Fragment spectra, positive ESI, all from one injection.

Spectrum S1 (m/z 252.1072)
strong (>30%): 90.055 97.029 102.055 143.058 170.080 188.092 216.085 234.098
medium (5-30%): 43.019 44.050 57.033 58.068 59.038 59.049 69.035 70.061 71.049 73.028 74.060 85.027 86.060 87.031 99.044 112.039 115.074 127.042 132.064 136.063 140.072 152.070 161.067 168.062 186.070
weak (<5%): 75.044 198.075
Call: C9H18NO7+; most likely C9H17NO7 as [M+H]+. No structure assigned. Class: Carboxylic acids and derivatives. RT 36.9 min.
Candidates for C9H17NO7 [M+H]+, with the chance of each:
17% N-(1-Deoxy-1-fructosyl)alanine, CC(NCC1(O)OC(CO)C(O)C1O)C(=O)O
11% N-(1-deoxy-fructopyranos-1-yl)-alanine betaine, CC(NCC1(O)OCC(O)C(O)C1O)C(=O)O
6% CC(NCC(=O)C(O)C(O)C(O)CO)C(=O)O
4% CC(NC(C=O)C(O)C(O)C(O)CO)C(=O)O
4% CC(NC1(CO)OCC(O)C(O)C1O)C(=O)O
58% not listed
Peak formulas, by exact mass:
43.019: C2H3O+
44.050: C2H6N+
57.033: C3H5O+ loss of C6H13NO6
59.049: C3H7O+ loss of C6H11NO6
71.049: C4H7O+ loss of C5H11NO6
73.028: C3H5O2+ loss of C6H13NO5
74.060: C3H8NO+ loss of C6H10O6
75.044: C3H7O2+ loss of C6H11NO5
85.027: C4H5O2+ loss of C5H13NO5
86.060: C4H8NO+ loss of C5H10O6
90.055: C3H8NO2+ loss of C6H10O5
97.029: C5H5O2+ loss of C4H13NO5
99.044: C5H7O2+ loss of C4H11NO5
102.055: C4H8NO2+ loss of C5H10O5
112.039: C5H6NO2+ loss of C4H12O5
127.042: C9H5N+•
152.070: C8H10NO2+ loss of CH8O5
170.080: C8H12NO3+ loss of CH6O4
188.092: C8H14NO4+ loss of CH2O2 + H2O
198.075: C9H12NO4+ loss of 3 H2O
216.085: C9H14NO5+ loss of 2 H2O
234.098: C9H16NO6+ loss of H2O

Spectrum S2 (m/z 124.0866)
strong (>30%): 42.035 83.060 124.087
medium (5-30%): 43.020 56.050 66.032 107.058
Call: Composition C6H10N3+; not identified further. RT 36.9 min.
Peak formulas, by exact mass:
42.035: C2H4N+ loss of C4H6N2
56.050: C3H6N+ loss of C3H4N2
83.060: C4H7N2+ loss of C2H3N
124.087: C6H10N3+ (precursor)

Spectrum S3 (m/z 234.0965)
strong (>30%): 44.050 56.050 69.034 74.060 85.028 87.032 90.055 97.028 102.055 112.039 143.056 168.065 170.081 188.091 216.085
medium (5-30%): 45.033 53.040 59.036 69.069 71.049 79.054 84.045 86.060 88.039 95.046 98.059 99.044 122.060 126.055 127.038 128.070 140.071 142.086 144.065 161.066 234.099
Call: Composition C9H16NO6+; not identified further. Class: Carboxylic acids and derivatives. RT 36.7 min.
Peak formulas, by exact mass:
44.050: C2H6N+ loss of C7H10O6
45.033: C2H5O+ loss of C7H11NO5
56.050: C3H6N+ loss of C6H10O6
69.034: C4H5O+ loss of C5H11NO5
69.069: C5H9+ loss of C4H7NO6
71.049: C4H7O+ loss of C5H9NO5
74.060: C3H8NO+ loss of C6H8O5
79.054: C6H7+ loss of C3H9NO6
84.045: C4H6NO+ loss of C5H10O5
85.028: C4H5O2+ loss of C5H11NO4
86.060: C4H8NO+ loss of C5H8O5
88.039: C3H6NO2+ loss of C6H10O4
90.055: C3H8NO2+ loss of C6H8O4
97.028: C5H5O2+ loss of C4H11NO4
98.059: C5H8NO+ loss of C4H8O5
99.044: C5H7O2+ loss of C4H9NO4
102.055: C4H8NO2+ loss of C5H8O4
112.039: C5H6NO2+ loss of C4H10O4
122.060: C7H8NO+ loss of C2H8O5
126.055: C6H8NO2+ loss of C3H8O4
128.070: C6H10NO2+ loss of C3H6O4
140.071: C7H10NO2+ loss of C2H6O4
142.086: C7H12NO2+ loss of C2H4O4
144.065: C6H10NO3+ loss of C3H6O3
168.065: C8H10NO3+ loss of CH6O3
170.081: C8H12NO3+ loss of CH2O2 + H2O
188.091: C8H14NO4+ loss of CH2O2
234.099: C9H16NO6+ (precursor)

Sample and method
Organism or sample type: Homo sapiens
Acquired on: 6545 Q-TOF LC/MS
Dose: 10 uL injection
Dataset: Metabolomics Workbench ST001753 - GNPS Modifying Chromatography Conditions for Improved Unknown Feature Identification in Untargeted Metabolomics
